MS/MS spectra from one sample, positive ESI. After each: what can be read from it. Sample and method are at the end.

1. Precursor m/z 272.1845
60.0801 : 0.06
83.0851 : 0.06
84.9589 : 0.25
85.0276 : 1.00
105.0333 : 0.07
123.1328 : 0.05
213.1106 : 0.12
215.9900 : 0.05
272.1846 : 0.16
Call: Main product ions: 213.1106 C11H17O4+, 105.0333 C7H5O+, 85.0276 C4H5O2+, 83.0851 C6H11+, 60.0801 C3H10N+. acylcarnitine; CAR 7:1; C14H25NO4; [M+H]+. RT 9.2 min.

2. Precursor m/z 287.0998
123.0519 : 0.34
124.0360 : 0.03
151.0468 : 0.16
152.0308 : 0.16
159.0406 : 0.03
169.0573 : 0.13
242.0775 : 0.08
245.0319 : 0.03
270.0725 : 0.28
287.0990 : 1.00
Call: Level 2: Phenylacetylglutamine | C13H16N2O4 | [M+Na]+ | NC(=O)CCC(NC(=O)Cc1ccccc1)C(=O)O. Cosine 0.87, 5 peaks. RT 7.9 min.

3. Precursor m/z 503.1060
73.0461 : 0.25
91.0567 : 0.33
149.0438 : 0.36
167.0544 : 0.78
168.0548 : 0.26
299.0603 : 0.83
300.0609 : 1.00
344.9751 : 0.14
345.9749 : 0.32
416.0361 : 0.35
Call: No annotation. RT 7.3 min.

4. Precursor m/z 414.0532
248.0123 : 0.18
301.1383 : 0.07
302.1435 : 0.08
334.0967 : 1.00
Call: C17H17N3NaO4S2+; most likely C17H17N3O4S2 as [M+Na]+. No structure assigned. This ion alone may not settle the call. RT 7.3 min.

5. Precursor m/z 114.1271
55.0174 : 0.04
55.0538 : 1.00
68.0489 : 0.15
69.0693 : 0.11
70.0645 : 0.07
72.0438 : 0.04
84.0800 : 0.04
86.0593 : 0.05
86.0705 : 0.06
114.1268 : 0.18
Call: Assigned ions: 84.0800 C5H10N+, 70.0645 C4H8N+, 69.0693 C5H9+, 55.0538 C4H7+. The ion is C7H16N+. RT 9.2 min.

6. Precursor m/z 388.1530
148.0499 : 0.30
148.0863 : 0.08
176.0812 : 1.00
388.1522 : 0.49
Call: Main product ions: 176.0812 C9H10N3O+, 148.0863 C8H10N3+, 148.0499 C7H6N3O+. C19H23ClN5O2+; most likely C19H22ClN5O2 as [M+H]+. No structure assigned. RT 8.2 min.
Candidates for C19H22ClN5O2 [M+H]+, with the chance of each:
4'-hydroxytrazodone, O=c1n(CCCN2CCN(c3ccc(O)c(Cl)c3)CC2)nc2ccccn12: 61%
O=c1n(CCC[N+]2([O-])CCN(c3cccc(Cl)c3)CC2)nc2ccccn12: 4%
not listed: 35%

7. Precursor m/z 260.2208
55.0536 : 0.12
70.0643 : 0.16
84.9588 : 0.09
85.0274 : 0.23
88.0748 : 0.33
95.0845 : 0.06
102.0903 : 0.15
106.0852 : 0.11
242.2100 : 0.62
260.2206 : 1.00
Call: The ion is C14H30NO3+. RT 8.6 min.

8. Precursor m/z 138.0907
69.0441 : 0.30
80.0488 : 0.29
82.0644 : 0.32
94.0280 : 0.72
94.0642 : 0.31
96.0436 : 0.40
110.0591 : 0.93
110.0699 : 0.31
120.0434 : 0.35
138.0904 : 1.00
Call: Peaks explained: 110.0591 C6H8NO+, 96.0436 C5H6NO+, 94.0642 C6H8N+, 94.0280 C5H4NO+, 82.0644 C5H8N+, 80.0488 C5H6N+. The ion is C8H12NO+. RT 9.4 min.

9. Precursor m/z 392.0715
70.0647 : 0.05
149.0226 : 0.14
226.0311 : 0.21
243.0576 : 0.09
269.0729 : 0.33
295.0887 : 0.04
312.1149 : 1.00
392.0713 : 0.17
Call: C17H18N3O4S2+; most likely C17H17N3O4S2 as [M+H]+. No structure assigned. RT 7.3 min.
Candidates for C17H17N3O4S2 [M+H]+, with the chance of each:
O=S(=O)(O)Oc1ccc2c(c1)Sc1ccccc1C(N1CCNCC1)=N2 (in silico): 22%
not listed: 78%

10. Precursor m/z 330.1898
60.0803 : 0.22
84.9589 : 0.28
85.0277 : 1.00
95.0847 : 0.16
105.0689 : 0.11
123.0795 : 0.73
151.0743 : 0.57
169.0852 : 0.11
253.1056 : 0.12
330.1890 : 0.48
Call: Fragments: 123.0795 C8H11O+, 85.0277 C4H5O2+. Lipid: CAR 9:2;O2 (C16H27NO6, [M+H]+). The places of the oxygens and of any double bond are not determined. RT 8.3 min.

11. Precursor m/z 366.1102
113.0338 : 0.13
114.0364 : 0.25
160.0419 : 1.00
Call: Fragment formulas: 160.0419 C6H10NO2S+, 114.0364 C5H8NS+, 113.0338 C4H5N2O2+. C16H20N3O5S+; most likely C16H19N3O5S as [M+H]+. No structure assigned. RT 9.0 min.
Candidates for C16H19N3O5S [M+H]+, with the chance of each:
amoxicillin diketopiperazine, CC1(C)SC(C2NC(=O)C(c3ccc(O)cc3)NC2=O)NC1C(=O)O: 18%
not listed: 82%

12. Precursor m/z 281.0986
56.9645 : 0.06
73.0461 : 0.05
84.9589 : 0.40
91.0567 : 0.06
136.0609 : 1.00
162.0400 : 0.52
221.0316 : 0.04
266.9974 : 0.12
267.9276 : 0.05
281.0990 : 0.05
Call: Fragment formulas: 162.0400 C6H4N5O+, 136.0609 C5H6N5+. C10H13N6O4+; most likely C10H12N6O4 as [M+H]+. No structure assigned. RT 8.0 min.
Candidates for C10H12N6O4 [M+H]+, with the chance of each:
3-hydroxy-2-(7H-purin-6-ylcarbamoylamino)butanoic acid, CC(O)C(NC(=O)Nc1ncnc2nc[nH]c12)C(=O)O: 48%
not listed: 52%

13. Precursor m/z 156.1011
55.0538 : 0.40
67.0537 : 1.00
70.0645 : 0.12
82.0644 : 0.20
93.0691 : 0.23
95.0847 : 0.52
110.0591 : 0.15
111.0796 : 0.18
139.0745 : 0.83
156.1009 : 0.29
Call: Main product ions: 139.0745 C8H11O2+, 95.0847 C7H11+, 93.0691 C7H9+, 82.0644 C5H8N+, 67.0537 C5H7+, 55.0538 C4H7+. The ion is C8H14NO2+. RT 9.4 min.

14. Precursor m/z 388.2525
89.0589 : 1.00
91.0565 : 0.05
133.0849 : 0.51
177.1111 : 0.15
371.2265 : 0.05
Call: Main product ions: 177.1111 C8H17O4+, 133.0849 C6H13O3+, 89.0589 C4H9O2+. Octaethylene glycol, OCCOCCOCCOCCOCCOCCOCCOCCO; C16H34O9, [M+NH4]+. No standard was run. RT 9.2 min.
Candidates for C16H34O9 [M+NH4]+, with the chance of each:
Octaethylene glycol, OCCOCCOCCOCCOCCOCCOCCOCCO: 90%
not listed: 10%

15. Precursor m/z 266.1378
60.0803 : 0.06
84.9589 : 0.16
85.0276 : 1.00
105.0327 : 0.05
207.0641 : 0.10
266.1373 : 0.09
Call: Fragment formulas: 207.0641 C11H11O4+, 85.0276 C4H5O2+, 60.0803 C3H10N+. Tentative: Benzoyl-carnitine (C14H20NO4, [M]+), C[N+](C)(C)CC(CC(=O)O)OC(=O)c1ccccc1, or a close isomer. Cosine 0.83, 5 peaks. RT 7.4 min.

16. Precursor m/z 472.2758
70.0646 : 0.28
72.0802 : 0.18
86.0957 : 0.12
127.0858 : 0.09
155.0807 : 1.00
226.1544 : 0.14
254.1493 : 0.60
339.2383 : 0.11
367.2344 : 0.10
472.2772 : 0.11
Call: Assigned ions: 155.0807 C7H11N2O2+, 127.0858 C6H11N2O+, 86.0957 C5H12N+, 72.0802 C4H10N+, 70.0646 C4H8N+. C21H38N5O7+; most likely C21H37N5O7 as [M+H]+. No structure assigned. Likely class: Polypeptides. RT 8.2 min.
Candidates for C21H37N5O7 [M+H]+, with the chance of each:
CCC(C)C(NC(=O)C(NC(=O)CNC(=O)C1CCCN1)C(C)C)C(=O)NC(CO)C(=O)O (in silico): 10%
CC(C)CC(NC(=O)C(NC(=O)CNC(=O)C1CCCN1)C(C)C)C(=O)NC(CO)C(=O)O (in silico): 4%
not listed: 86%

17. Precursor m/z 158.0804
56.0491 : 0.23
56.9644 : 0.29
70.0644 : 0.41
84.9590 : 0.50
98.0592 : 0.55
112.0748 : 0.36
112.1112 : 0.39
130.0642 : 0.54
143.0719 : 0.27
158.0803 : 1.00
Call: Assigned ions: 112.0748 C6H10NO+, 98.0592 C5H8NO+, 70.0644 C4H8N+, 56.0491 C3H6N+. The ion is C7H12NO3+. RT 7.5 min.

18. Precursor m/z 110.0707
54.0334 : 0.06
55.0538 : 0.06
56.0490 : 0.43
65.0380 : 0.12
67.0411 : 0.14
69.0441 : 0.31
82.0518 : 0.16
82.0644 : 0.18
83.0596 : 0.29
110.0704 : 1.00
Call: Peaks explained: 83.0596 C4H7N2+, 69.0441 C3H5N2+, 56.0490 C3H6N+, 55.0538 C4H7+. The ion is C5H8N3+. RT 8.4 min.

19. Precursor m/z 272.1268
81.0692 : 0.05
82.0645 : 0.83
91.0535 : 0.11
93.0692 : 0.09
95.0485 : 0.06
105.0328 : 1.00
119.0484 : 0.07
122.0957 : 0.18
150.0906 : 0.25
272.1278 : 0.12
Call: Peaks explained: 150.0906 C9H12NO+, 122.0957 C8H12N+, 105.0328 C7H5O+, 93.0692 C7H9+, 91.0535 C7H7+, 82.0645 C5H8N+. The ion is C16H18NO3+. RT 9.0 min.
Candidates, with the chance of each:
Benzoylecgonine, CN1C2CCC1C(C(=O)O)C(OC(=O)c1ccccc1)C2 as [M+H-H2O]+: 30%
CN1C2CCC1C(=C=O)C(OC(=O)c1ccccc1)C2 as [M+H]+: 5%
not listed: 65%

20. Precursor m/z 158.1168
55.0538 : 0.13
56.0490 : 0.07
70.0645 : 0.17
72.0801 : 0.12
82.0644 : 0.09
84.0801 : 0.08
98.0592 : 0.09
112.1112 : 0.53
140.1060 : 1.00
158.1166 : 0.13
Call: Assigned ions: 140.1060 C8H14NO+, 112.1112 C7H14N+. C8H16NO2+; most likely C8H15NO2 as [M+H]+. No structure assigned. RT 7.2 min.

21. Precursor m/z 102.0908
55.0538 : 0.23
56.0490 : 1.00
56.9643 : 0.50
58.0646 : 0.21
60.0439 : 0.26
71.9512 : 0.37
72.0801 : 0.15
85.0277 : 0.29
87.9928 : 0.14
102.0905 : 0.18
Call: Assigned ions: 60.0439 C2H6NO+, 58.0646 C3H8N+, 56.0490 C3H6N+, 55.0538 C4H7+. The ion is C5H12NO+. Possibly formed in the source. RT 8.8 min.

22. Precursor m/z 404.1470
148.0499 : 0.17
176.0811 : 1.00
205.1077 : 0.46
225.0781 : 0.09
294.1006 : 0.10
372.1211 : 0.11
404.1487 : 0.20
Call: Fragment formulas: 176.0811 C9H10N3O+, 148.0499 C7H6N3O+. C19H23ClN5O3+; most likely C19H22ClN5O3 as [M+H]+. No structure assigned. RT 9.5 min.

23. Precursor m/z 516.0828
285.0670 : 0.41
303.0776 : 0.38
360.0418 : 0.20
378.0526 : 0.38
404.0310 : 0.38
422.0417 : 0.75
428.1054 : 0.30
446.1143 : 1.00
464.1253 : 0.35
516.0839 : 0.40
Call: Not annotated. RT 7.8 min.

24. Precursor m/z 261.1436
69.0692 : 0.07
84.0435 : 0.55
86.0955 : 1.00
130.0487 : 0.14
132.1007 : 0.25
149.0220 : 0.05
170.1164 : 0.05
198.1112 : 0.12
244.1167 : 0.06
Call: Fragment formulas: 86.0955 C5H12N+, 84.0435 C4H6NO+. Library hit: gamma-Glutamylleucine; C11H20N2O5; [M+H]+; CC(C)CC(N=C(O)CCC(N)C(=O)O)C(=O)O. No standard was run, so an isomer is possible. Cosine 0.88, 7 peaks. RT 7.1 min.

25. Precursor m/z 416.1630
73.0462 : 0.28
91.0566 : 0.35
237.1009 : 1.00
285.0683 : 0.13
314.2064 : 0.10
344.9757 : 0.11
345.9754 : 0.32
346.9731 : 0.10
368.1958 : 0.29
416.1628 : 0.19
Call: Peaks explained: 237.1009 C15H13N2O+, 91.0566 C4H11S+. C21H26N3O4S+; most likely C21H25N3O4S as [M+H]+. No structure assigned. Likely class: Benzothiazepines. RT 8.0 min.

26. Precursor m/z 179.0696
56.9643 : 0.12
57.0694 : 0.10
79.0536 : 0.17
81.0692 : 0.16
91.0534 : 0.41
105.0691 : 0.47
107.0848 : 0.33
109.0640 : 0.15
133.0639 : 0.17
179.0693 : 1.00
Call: Fragments: 105.0691 C8H9+, 91.0534 C7H7+. The ion is C10H11O3+. RT 8.9 min.

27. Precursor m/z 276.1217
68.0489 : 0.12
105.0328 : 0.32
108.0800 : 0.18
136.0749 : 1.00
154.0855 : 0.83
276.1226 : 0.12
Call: Peaks explained: 154.0855 C8H12NO2+, 136.0749 C8H10NO+, 108.0800 C7H10N+, 105.0328 C7H5O+. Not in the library, but it fragments like Norcocaine (COC(=O)C1C2CCC(CC1OC(=O)c1ccccc1)N2) offset by -14.0157 = -CH2. (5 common, 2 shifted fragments) That gives C15H17NO4 ([M+H]+). Probably one CH2 fewer (demethylated form or lower homolog); the site is not known. Treat the relationship as a lead only. RT 9.4 min.

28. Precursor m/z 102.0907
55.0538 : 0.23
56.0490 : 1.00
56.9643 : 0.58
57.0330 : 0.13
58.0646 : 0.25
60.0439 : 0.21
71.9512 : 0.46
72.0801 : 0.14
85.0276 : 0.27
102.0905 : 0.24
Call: Fragments: 60.0439 C2H6NO+, 58.0646 C3H8N+, 56.0490 C3H6N+, 55.0538 C4H7+. The ion is C5H12NO+. Possibly formed in the source. RT 9.1 min.

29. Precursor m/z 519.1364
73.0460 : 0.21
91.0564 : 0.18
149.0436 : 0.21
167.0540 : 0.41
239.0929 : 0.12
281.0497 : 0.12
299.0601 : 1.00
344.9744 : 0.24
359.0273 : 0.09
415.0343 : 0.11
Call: Unknown. RT 7.8 min.

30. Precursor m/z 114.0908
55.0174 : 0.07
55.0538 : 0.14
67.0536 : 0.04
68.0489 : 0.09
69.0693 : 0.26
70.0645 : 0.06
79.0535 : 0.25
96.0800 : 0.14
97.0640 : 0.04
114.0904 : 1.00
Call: Main product ions: 96.0800 C6H10N+, 79.0535 C6H7+, 69.0693 C5H9+, 68.0489 C4H6N+, 55.0538 C4H7+, 55.0174 C3H3O+. The ion is C6H12NO+. RT 7.2 min.

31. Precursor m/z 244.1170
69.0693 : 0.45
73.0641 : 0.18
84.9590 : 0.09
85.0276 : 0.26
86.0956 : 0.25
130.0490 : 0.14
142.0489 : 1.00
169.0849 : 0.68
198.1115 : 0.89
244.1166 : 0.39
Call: Main product ions: 198.1115 C10H16NO3+, 169.0849 C9H13O3+, 142.0489 C6H8NO3+. C11H18NO5+; most likely C11H17NO5 as [M+H]+. No structure assigned. Likely class: Carboxylic acids and derivatives. RT 7.5 min.
Candidates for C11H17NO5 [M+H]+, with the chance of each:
CC(C)CC(C(=O)O)N1CC(C(=O)O)CC1=O: 37%
CCC(C)C(C(=O)O)N1CC(C(=O)O)CC1=O: 5%
not listed: 58%

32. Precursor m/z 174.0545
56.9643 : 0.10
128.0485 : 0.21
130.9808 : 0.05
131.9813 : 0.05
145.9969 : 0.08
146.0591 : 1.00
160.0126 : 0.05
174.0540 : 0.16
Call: Fragment formulas: 146.0591 C9H8NO+, 128.0485 C9H6N+. C10H8NO2+; most likely C10H7NO2 as [M+H]+. No structure assigned. RT 7.9 min.
Candidates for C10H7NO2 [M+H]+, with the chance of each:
2-quinolinecarboxylic acid, O=C(O)c1ccc2ccccc2n1: 38%
not listed: 62%

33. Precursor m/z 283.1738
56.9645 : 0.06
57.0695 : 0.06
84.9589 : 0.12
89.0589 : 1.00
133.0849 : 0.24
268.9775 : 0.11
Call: Hexaethylene glycol, OCCOCCOCCOCCOCCOCCO; C12H26O7, [M+H]+. No standard was run. Likely class: Organooxygen compounds. RT 7.8 min.
Candidates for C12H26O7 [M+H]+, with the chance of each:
Hexaethylene glycol, OCCOCCOCCOCCOCCOCCO: 91%
not listed: 9%

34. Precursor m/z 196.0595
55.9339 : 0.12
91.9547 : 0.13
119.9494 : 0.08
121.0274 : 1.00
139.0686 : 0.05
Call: The ion is C9H10NO4+. RT 9.3 min.

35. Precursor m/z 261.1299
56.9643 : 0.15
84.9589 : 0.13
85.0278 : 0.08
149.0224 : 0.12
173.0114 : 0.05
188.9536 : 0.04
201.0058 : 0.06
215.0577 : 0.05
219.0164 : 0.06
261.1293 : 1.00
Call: Not annotated. RT 9.0 min.

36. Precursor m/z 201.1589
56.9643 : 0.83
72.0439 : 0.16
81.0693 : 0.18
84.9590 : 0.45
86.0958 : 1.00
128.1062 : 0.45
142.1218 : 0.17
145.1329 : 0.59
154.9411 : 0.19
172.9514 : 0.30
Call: Fragments: 145.1329 C7H17N2O+, 86.0958 C5H12N+. C10H21N2O2+; most likely C10H20N2O2 as [M+H]+. No structure assigned. RT 7.6 min.
Candidates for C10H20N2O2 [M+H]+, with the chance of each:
CCC(=O)NCCCCCNC(C)=O (in silico): 21%
not listed: 79%

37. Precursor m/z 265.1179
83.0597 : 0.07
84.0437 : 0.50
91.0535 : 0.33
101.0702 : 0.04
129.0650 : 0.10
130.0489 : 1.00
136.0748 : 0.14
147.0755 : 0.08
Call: Losses: C5H7NO3 (pyroglutamic acid) to 136.0748. Diagnostic: 91.0535 benzyl/tropylium. Neutral formula C13H16N2O4 ([M+H]+); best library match Phenylacetylglutamine, SMILES NC(=O)CCC(NC(=O)Cc1ccccc1)C(=O)O. RT 7.9 min.

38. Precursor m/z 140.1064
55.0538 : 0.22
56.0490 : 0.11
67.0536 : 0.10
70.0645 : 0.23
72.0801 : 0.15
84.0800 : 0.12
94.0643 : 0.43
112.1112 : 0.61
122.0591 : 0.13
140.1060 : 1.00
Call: Peaks explained: 112.1112 C7H14N+, 94.0643 C6H8N+, 70.0645 C4H8N+, 55.0538 C4H7+. The ion is C8H14NO+. RT 7.3 min.

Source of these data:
Organism or sample type: Homo sapiens
Instrument: Orbitrap Fusion Lumos
Sample: method: C18 HSS T3, positive mode; material: plasma (NIST SRM 1950); extract: cold ethanol protein precipitation
Title: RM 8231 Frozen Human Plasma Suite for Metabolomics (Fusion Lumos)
